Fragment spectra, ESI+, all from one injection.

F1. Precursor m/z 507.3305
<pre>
(287.1996 999) [C19H27O2+],
(347.2204 469) [C21H31O4+],
(329.2100 393) [C21H29O3+],
(269.1892 325) [C19H25O+],
(489.3192 243) [C29H45O6+],
(251.1787 201) [C19H23+],
(173.1319 165) [C13H17+],
(147.1164 154) [C11H15+],
(145.1008 152) [C11H13+],
(85.0646 133) [C5H9O+],
(288.2030 107),
(113.0593 99) [C6H9O2+],
(431.2774 75) [C26H39O5+],
(121.1008 65) [C9H13+],
(159.1163 63) [C12H15+],
(507.3275 62) [precursor],
(187.1477 61) [C14H19+],
(348.2237 59)
</pre>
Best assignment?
Composition C29H47O7+; not identified further. Confidence 1.00. It comes off at 6.1 min.

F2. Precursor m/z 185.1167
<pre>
(121.1008 999) [C9H13+],
(81.0697 974) [C6H9+],
(185.1167 807) [precursor],
(167.1061 653) [C10H15O2+],
(123.1164 315) [C9H15+],
(67.0542 246) [C5H7+],
(149.0957 224) [C10H13O+],
(93.0696 187) [C7H9+],
(79.0540 141) [C6H7+],
(125.0593 129) [C7H9O2+],
(139.1113 79) [C9H15O+],
(95.0852 70) [C7H11+],
(142.0577 57),
(122.1041 56),
(131.0851 51) [C10H11+],
(111.0437 47) [C6H7O2+],
(168.1096 46),
(82.0730 40)
</pre>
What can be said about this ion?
Ion C10H17O3+, likely [M+H]+ of C10H16O3; structure open. Confidence 0.94. It comes off at 5.9 min.

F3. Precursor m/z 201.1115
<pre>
(165.0905 999) [C10H13O2+],
(183.1016 559) [C10H15O3+],
(158.0524 494),
(201.1124 365) [precursor],
(93.0696 298) [C7H9+],
(147.0799 290) [C10H11O+],
(137.0957 271) [C9H13O+],
(79.0540 263) [C6H7+],
(119.0852 252) [C9H11+],
(154.0939 226),
(157.0486 223) [C7H9O4+],
(121.1008 212) [C9H13+],
(109.1008 192) [C8H13+],
(182.0889 181),
(95.0852 106) [C7H11+],
(159.0538 106),
(81.0696 101) [C6H9+],
(123.0436 93) [C7H7O2+]
</pre>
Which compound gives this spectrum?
Ion C10H17O4+, likely [M+H]+ of C10H16O4; structure open. Confidence 0.95. It comes off at 5.6 min.

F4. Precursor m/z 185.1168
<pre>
(121.1008 999) [C9H13+],
(81.0697 990) [C6H9+],
(185.1167 765) [precursor],
(167.1062 651) [C10H15O2+],
(123.1164 314) [C9H15+],
(67.0542 275) [C5H7+],
(149.0956 217) [C10H13O+],
(93.0696 182) [C7H9+],
(79.0540 143) [C6H7+],
(125.0593 124) [C7H9O2+],
(142.0576 88),
(139.1113 82) [C9H15O+],
(95.0852 69) [C7H11+],
(122.1041 63),
(131.0851 53) [C10H11+],
(168.1096 48),
(111.0438 45) [C6H7O2+],
(82.0730 41)
</pre>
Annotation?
Ion C10H17O3+, likely [M+H]+ of C10H16O3; structure open. Confidence 0.94. It comes off at 5.6 min.

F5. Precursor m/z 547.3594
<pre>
(547.3589 999) [precursor],
(529.3486 569) [C30H50NaO6+],
(530.3517 107),
(517.3482 34) [C29H50NaO6+],
(345.2389 31) [C20H34NaO3+],
(335.0583 28),
(387.2475 24),
(334.0538 18)
</pre>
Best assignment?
Ion C30H52NaO7+, likely [M+Na]+ of C30H52O7; structure open. Class: Prenol lipids. Confidence 0.98. It comes off at 6.0 min.

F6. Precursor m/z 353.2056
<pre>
(123.0800 999) [C8H11O+],
(95.0853 613) [C7H11+],
(165.1269 600) [C11H17O+],
(141.0654 554) [C6H9N2O2+],
(97.1009 544) [C7H13+],
(353.2070 502) [precursor],
(140.0702 408) [C7H10NO2+],
(264.1587 309) [C15H22NO3+],
(55.0544 247) [C4H7+],
(257.1122 205) [C11H17N2O5+],
(187.0708 189) [C7H11N2O4+],
(115.0863 189) [C5H11N2O+],
(69.0698 170) [C5H9+],
(112.0754 155) [C6H10NO+],
(142.0856 152) [C7H12NO2+],
(81.0696 146) [C6H9+],
(261.2205 131),
(67.0542 123) [C5H7+]
</pre>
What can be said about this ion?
Composition C18H29N2O5+; not identified further. Confidence 0.93. It comes off at 5.8 min.

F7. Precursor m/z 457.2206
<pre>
(457.2203 999) [precursor],
(293.1009 481) [C15H17O6+],
(189.0540 208) [C11H9O3+],
(119.0851 166) [C9H11+],
(234.0875 106) [C13H14O4+•],
(190.0615 105) [C11H10O3+•],
(235.0952 100) [C13H15O4+],
(231.0642 86) [C13H11O4+],
(205.0851 84) [C12H13O3+],
(69.0698 80) [C5H9+],
(221.0798 75) [C12H13O4+],
(161.0591 74) [C10H9O2+],
(275.0904 70) [C15H15O5+],
(109.1009 69) [C8H13+],
(233.0799 68) [C13H13O4+],
(181.0489 66) [C9H9O4+],
(249.0748 63) [C13H13O5+],
(203.0696 61) [C12H11O3+]
</pre>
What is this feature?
Ion formula probably C26H33O7+. Confidence 0.78. It comes off at 5.7 min.

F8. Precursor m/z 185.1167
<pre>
(121.1008 999) [C9H13+],
(81.0696 983) [C6H9+],
(185.1166 792) [precursor],
(167.1061 674) [C10H15O2+],
(123.1164 324) [C9H15+],
(67.0541 248) [C5H7+],
(149.0956 213) [C10H13O+],
(93.0696 184) [C7H9+],
(79.0540 143) [C6H7+],
(125.0592 116) [C7H9O2+],
(139.1113 80) [C9H15O+],
(142.0576 72),
(95.0852 64) [C7H11+],
(131.0851 56) [C10H11+],
(122.1040 54),
(111.0437 45) [C6H7O2+],
(168.1096 43),
(82.0729 39)
</pre>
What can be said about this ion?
Ion C10H17O3+, likely [M+H]+ of C10H16O3; structure open. Confidence 0.94. It comes off at 5.7 min.

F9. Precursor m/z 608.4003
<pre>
(194.1170 999) [C11H16NO2+],
(453.3056 712) [C23H41N4O5+],
(481.3003 439) [C24H41N4O6+],
(114.0546 397) [C5H8NO2+],
(157.0966 391) [C7H13N2O2+],
(608.4000 219) [precursor],
(58.0652 215) [C3H8N+],
(100.1118 173) [C6H14N+],
(271.1643 159) [C13H23N2O4+],
(368.2543 131) [C19H34N3O4+],
(175.1072 130) [C7H15N2O3+],
(212.1274 120) [C11H18NO3+],
(340.2217 112) [C17H30N3O4+],
(86.0597 105) [C4H8NO+],
(213.1590 80) [C11H21N2O2+],
(454.3083 75),
(255.1695 58) [C13H23N2O3+],
(482.3039 56)
</pre>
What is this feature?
Ion C31H54N5O7+, likely [M+H]+ of C31H53N5O7; structure open. Confidence 1.00. It comes off at 5.8 min.
Chance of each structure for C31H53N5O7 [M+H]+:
  CCC(C)C1NC(=O)C2CCCN2C(=O)C(C(C)CC)OC(=O)CCNC(=O)C(C)N(C)C(=O)C(C(C)CC)N(C)C1=O 0.07
  CCC(C)C1N=C(O)C2CCCN2C(=O)C(CC(C)C)OC(=O)CCN=C(O)C(C)N(C)C(=O)C(C(C)CC)N(C)C1=O 0.06
  none of these 0.87

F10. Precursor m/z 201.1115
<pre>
(165.0905 999) [C10H13O2+],
(183.1015 587) [C10H15O3+],
(158.0524 493),
(201.1123 384) [precursor],
(147.0800 299) [C10H11O+],
(93.0696 291) [C7H9+],
(79.0540 286) [C6H7+],
(137.0957 274) [C9H13O+],
(119.0852 250) [C9H11+],
(121.1008 219) [C9H13+],
(157.0483 212) [C7H9O4+],
(154.0939 207),
(109.1009 198) [C8H13+],
(182.0889 174),
(159.0537 109),
(95.0852 104) [C7H11+],
(123.0436 99) [C7H7O2+],
(81.0696 93) [C6H9+]
</pre>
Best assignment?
Ion C10H17O4+, likely [M+H]+ of C10H16O4; structure open. Confidence 0.95. It comes off at 5.8 min.

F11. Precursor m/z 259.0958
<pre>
(231.1008 999) [C14H15O3+],
(259.0954 892) [precursor],
(185.0956 188) [C13H13O+],
(232.1042 91),
(213.0905 89) [C14H13O2+],
(172.0877 59),
(231.0639 55) [C13H11O4+],
(241.0852 53) [C15H13O3+]
</pre>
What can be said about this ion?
Composition C15H15O4+; not identified further. Possibly formed in the source. Confidence 1.00. It comes off at 5.8 min.

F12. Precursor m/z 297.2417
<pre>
(95.0852 999) [C7H11+],
(81.0696 955) [C6H9+],
(279.2310 941) [C18H31O2+],
(99.0801 876) [C6H11O+],
(71.0854 859) [C5H11+],
(250.2520 669),
(67.0542 622) [C5H7+],
(113.0957 550) [C7H13O+],
(109.1008 498) [C8H13+],
(85.1009 440) [C6H13+],
(147.1163 440) [C11H15+],
(121.1008 357) [C9H13+],
(135.1164 350) [C10H15+],
(107.0852 333) [C8H11+],
(133.0644 333) [C9H9O+],
(69.0697 325) [C5H9+],
(93.0696 307) [C7H9+],
(133.1007 289) [C10H13+]
</pre>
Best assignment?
Composition C18H33O3+; not identified further. Confidence 1.00. It comes off at 5.8 min.

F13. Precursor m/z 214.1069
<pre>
(172.0962 999) [C8H14NO3+],
(214.1067 214) [precursor],
(57.0700 109) [C4H9+],
(85.0645 75) [C5H9O+],
(86.0961 66) [C5H12N+],
(196.0962 49) [C10H14NO3+],
(155.0697 47) [C8H11O3+],
(173.0995 39),
(140.0338 36),
(95.0852 35),
(154.0856 34),
(81.0696 32)
</pre>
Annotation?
Composition C10H16NO4+; not identified further. Confidence 1.00. It comes off at 5.9 min.

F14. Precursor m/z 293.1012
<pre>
(257.0800 999) [C15H13O4+],
(275.0905 339) [C15H15O5+],
(229.0852 267) [C14H13O3+],
(258.0833 95),
(201.0902 78) [C13H13O2+],
(239.0694 70) [C15H11O3+],
(213.0904 61) [C14H13O2+],
(231.1007 48) [C14H15O3+],
(211.0748 47) [C14H11O2+],
(293.1007 45) [precursor],
(95.0835 45),
(133.0643 38),
(197.0591 34) [C13H9O2+],
(198.0671 31)
</pre>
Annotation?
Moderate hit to Altenuene, COc1cc(O)c2c(c1)C1=CC(O)C(O)CC1(C)OC2=O; C15H16O6 as [M+H]+. The formula is firmer than the structure. It comes off at 5.8 min.

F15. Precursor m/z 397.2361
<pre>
(397.2361 999) [precursor],
(233.1165 819) [C14H17O3+],
(336.2073 350) [C23H28O2+•],
(219.1008 246) [C13H15O3+],
(379.2256 192) [C25H31O3+],
(261.1112 166) [C15H17O4+],
(253.1944 145) [C19H25+],
(369.2412 139) [C24H33O3+],
(189.0905 118) [C12H13O2+],
(351.2307 117) [C24H31O2+],
(161.1320 117) [C12H17+],
(193.0855 113) [C11H13O3+],
(279.1374 96) [C19H19O2+],
(69.0698 94) [C5H9+],
(337.2126 89),
(203.1061 79) [C13H15O2+],
(307.1689 77) [C21H23O2+],
(145.0645 75) [C10H9O+]
</pre>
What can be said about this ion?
Composition C25H33O4+; not identified further. Confidence 0.98. It comes off at 6.1 min.

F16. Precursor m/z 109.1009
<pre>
(67.0542 999) [C5H7+],
(109.1009 957) [precursor],
(87.0038 710),
(81.0696 578) [C6H9+],
(53.0388 356) [C4H5+],
(81.0333 246),
(79.0540 173) [C6H7+],
(96.0090 98),
(77.9984 62),
(86.0061 54),
(55.0543 52) [C4H7+],
(68.0574 41),
(107.0851 37),
(69.0698 33),
(91.0540 31)
</pre>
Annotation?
Composition C8H13+; not identified further. Confidence 1.00. It comes off at 5.8 min.

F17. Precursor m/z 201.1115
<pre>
(165.0905 999) [C10H13O2+],
(183.1015 568) [C10H15O3+],
(158.0524 495),
(201.1124 365) [precursor],
(93.0696 302) [C7H9+],
(147.0800 295) [C10H11O+],
(137.0957 284) [C9H13O+],
(79.0540 277) [C6H7+],
(119.0852 260) [C9H11+],
(157.0487 217) [C7H9O4+],
(121.1008 213) [C9H13+],
(109.1008 208) [C8H13+],
(154.0940 198),
(182.0889 177),
(95.0852 108) [C7H11+],
(159.0538 105),
(123.0436 99) [C7H7O2+],
(81.0696 96) [C6H9+]
</pre>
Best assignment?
Ion C10H17O4+, likely [M+H]+ of C10H16O4; structure open. Confidence 0.95. It comes off at 6.0 min.

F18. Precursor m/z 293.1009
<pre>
(257.0800 999) [C15H13O4+],
(275.0906 349) [C15H15O5+],
(229.0853 239) [C14H13O3+],
(258.0835 84),
(201.0904 77) [C13H13O2+],
(239.0693 65) [C15H11O3+],
(293.1007 55) [precursor],
(213.0903 52) [C14H13O2+],
(231.1008 45) [C14H15O3+],
(211.0749 42) [C14H11O2+],
(247.0959 33),
(197.0591 32) [C13H9O2+]
</pre>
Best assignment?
C15H16O6, seen as [M+H]+. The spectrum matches Altenuene, COc1cc(O)c2c(c1)C1=CC(O)C(O)CC1(C)OC2=O (MSI level 2). It comes off at 5.9 min.

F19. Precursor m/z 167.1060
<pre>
(121.1008 999) [C9H13+],
(167.1061 955) [precursor],
(125.0593 935) [C7H9O2+],
(79.0540 802) [C6H7+],
(93.0696 441) [C7H9+],
(111.0437 340) [C6H7O2+],
(149.0956 338) [C10H13O+],
(81.0696 337) [C6H9+],
(97.0645 290) [C6H9O+],
(123.0800 209) [C8H11O+],
(67.0541 161) [C5H7+],
(107.0852 104) [C8H11+],
(131.0851 77) [C10H11+],
(95.0852 74) [C7H11+],
(122.1041 72),
(107.0487 59) [C7H7O+],
(91.0539 58) [C7H7+],
(83.0489 51) [C5H7O+]
</pre>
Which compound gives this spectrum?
Composition C10H15O2+; not identified further. Confidence 1.00. It comes off at 5.6 min.

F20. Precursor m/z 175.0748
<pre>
(175.0748 999) [precursor],
(160.0514 382) [C10H8O2+•],
(147.0800 175) [C10H11O+],
(91.0539 39) [C7H7+],
(161.0547 28),
(135.0800 24),
(119.0852 24) [C9H11+],
(107.0852 24),
(86.0962 18),
(134.0709 18),
(144.0565 16),
(58.0652 14),
(135.0437 12)
</pre>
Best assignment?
Composition C11H11O2+; not identified further. Confidence 1.00. It comes off at 5.7 min.

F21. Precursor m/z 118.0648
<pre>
(118.0648 999) [precursor],
(91.0540 409) [C7H7+],
(95.0489 301),
(53.0388 115) [C4H5+],
(72.0806 97),
(105.0446 56),
(60.0446 41),
(115.0536 35),
(58.0653 34),
(100.1118 32),
(104.0615 21),
(79.0540 20) [C6H7+],
(59.0731 19),
(77.0385 18) [C6H5+]
</pre>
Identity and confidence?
Composition C8H8N+; not identified further. Confidence 1.00. It comes off at 5.7 min.

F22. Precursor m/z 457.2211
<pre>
(457.2191 999) [precursor],
(219.1008 403) [C13H15O3+],
(277.1061 349) [C15H17O5+],
(127.1114 226) [C8H15O+],
(319.1165 199) [C17H19O6+],
(187.0748 189) [C12H11O2+],
(174.0669 160) [C11H10O2+•],
(109.1009 153) [C8H13+],
(121.1008 145) [C9H13+],
(107.0853 137) [C8H11+],
(69.0698 135) [C5H9+],
(215.0697 123) [C13H11O3+],
(95.0853 122) [C7H11+],
(125.0957 121) [C8H13O+],
(93.0696 114) [C7H9+],
(81.0697 112) [C6H9+],
(147.1164 111) [C11H15+],
(155.1062 107) [C9H15O2+]
</pre>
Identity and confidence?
Ion formula probably C26H33O7+. Confidence 0.67. It comes off at 5.5 min.

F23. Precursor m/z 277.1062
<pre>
(277.1060 999) [precursor],
(249.1113 515) [C14H17O4+],
(205.0853 234) [C12H13O3+],
(231.1006 81) [C14H15O3+],
(159.0799 72) [C11H11O+],
(233.0800 64) [C13H13O4+],
(145.0643 61) [C10H9O+],
(259.0956 49) [C15H15O4+],
(187.0748 47) [C12H11O2+],
(250.1147 42),
(215.0695 30) [C13H11O3+],
(231.0652 29) [C13H11O4+],
(203.1061 27) [C13H15O2+],
(259.0594 22),
(206.0885 16)
</pre>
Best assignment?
Composition C15H17O5+; not identified further. Confidence 0.99. It comes off at 6.0 min.

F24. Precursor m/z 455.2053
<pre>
(455.2029 999) [precursor],
(69.0698 563) [C5H9+],
(121.1008 563) [C9H13+],
(189.0541 424) [C11H9O3+],
(163.1112 321) [C11H15O+],
(107.0488 267) [C7H7O+],
(93.0696 195) [C7H9+],
(234.0878 186) [C13H14O4+•],
(190.0617 181) [C11H10O3+•],
(121.0645 109) [C8H9O+],
(107.0852 94) [C8H11+],
(154.0494 89),
(288.0981 87) [C16H16O5+•],
(161.0592 80) [C10H9O2+],
(275.0901 76) [C15H15O5+],
(81.0697 75) [C6H9+],
(277.1060 73) [C15H17O5+],
(95.0853 68) [C7H11+]
</pre>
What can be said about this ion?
Composition C26H31O7+; not identified further. Confidence 0.99. It comes off at 6.1 min.

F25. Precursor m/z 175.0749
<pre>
(175.0748 999) [precursor],
(160.0513 378) [C10H8O2+•],
(147.0799 162) [C10H11O+],
(91.0539 41) [C7H7+],
(161.0548 25),
(119.0852 22) [C9H11+],
(86.0961 21),
(134.0707 19),
(144.0564 15),
(133.0643 14),
(105.0694 12),
(135.0437 12),
(129.0696 12),
(133.1006 12)
</pre>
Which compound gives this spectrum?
Composition C11H11O2+; not identified further. Confidence 1.00. It comes off at 5.9 min.

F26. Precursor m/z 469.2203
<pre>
(469.2207 999) [precursor],
(69.0697 597) [C5H9+],
(121.1008 290) [C9H13+],
(163.1111 263) [C11H15O+],
(107.0488 259) [C7H7O+],
(93.0696 167) [C7H9+],
(393.2066 125),
(275.0907 114) [C15H15O5+],
(121.0644 112) [C8H9O+],
(229.0488 105) [C13H9O4+],
(397.2358 100) [C25H33O4+],
(305.1521 99) [C21H21O2+],
(275.0546 97) [C14H11O6+],
(401.1731 93) [C26H25O4+],
(204.0774 92) [C12H12O3+•],
(351.1066 81),
(223.0947 78),
(189.0541 70) [C11H9O3+]
</pre>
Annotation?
Composition C27H33O7+; not identified further. Confidence 0.93. It comes off at 5.6 min.

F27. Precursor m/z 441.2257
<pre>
(441.2254 999) [precursor],
(277.1060 959) [C15H17O5+],
(215.0696 140) [C13H11O3+],
(187.0748 124) [C12H11O2+],
(249.1113 115) [C14H17O4+],
(233.0800 110) [C13H13O4+],
(259.0957 107) [C15H15O4+],
(278.1094 95),
(159.0799 82) [C11H11O+],
(205.0852 79) [C12H13O3+],
(203.1060 69) [C13H15O2+],
(231.1007 46) [C14H15O3+],
(161.0956 38),
(189.0904 34),
(109.1009 32)
</pre>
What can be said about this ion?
Composition C26H33O6+; not identified further. Confidence 0.97. It comes off at 5.8 min.

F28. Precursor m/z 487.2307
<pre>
(121.1008 999) [C9H13+],
(163.1112 778) [C11H15O+],
(441.2254 454) [C26H33O6+],
(69.0698 397) [C5H9+],
(93.0697 316) [C7H9+],
(277.1063 310) [C15H17O5+],
(203.1060 300) [C13H15O2+],
(145.1008 246) [C11H13+],
(107.0488 206) [C7H7O+],
(203.0696 204) [C12H11O3+],
(442.2282 197),
(409.1620 185) [C24H25O6+],
(74.0962 172),
(107.0853 148) [C8H11+],
(455.2043 144) [C26H31O7+],
(247.0951 138) [C14H15O4+],
(161.0591 127) [C10H9O2+],
(265.1060 124) [C14H17O5+]
</pre>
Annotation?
Ion formula probably C27H35O8+. Confidence 0.81. It comes off at 5.8 min.

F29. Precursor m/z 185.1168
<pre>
(121.1008 999) [C9H13+],
(81.0697 974) [C6H9+],
(185.1167 844) [precursor],
(167.1061 699) [C10H15O2+],
(123.1164 341) [C9H15+],
(67.0542 253) [C5H7+],
(149.0957 225) [C10H13O+],
(93.0696 185) [C7H9+],
(79.0540 144) [C6H7+],
(125.0593 121) [C7H9O2+],
(139.1113 91) [C9H15O+],
(95.0852 66) [C7H11+],
(131.0852 59) [C10H11+],
(142.0577 51),
(122.1041 50),
(168.1095 47),
(111.0437 38),
(82.0729 37)
</pre>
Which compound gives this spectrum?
Ion C10H17O3+, likely [M+H]+ of C10H16O3; structure open. Confidence 0.94. It comes off at 6.1 min.

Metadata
Organism or sample type: Alternaria
Acquired on: Q Exactive
Method: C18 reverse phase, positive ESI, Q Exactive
Material: fungal culture extract
Time: 3 weeks
Extract: ethyl acetate
Data set: Chemical and Genetic Fungal Diversity
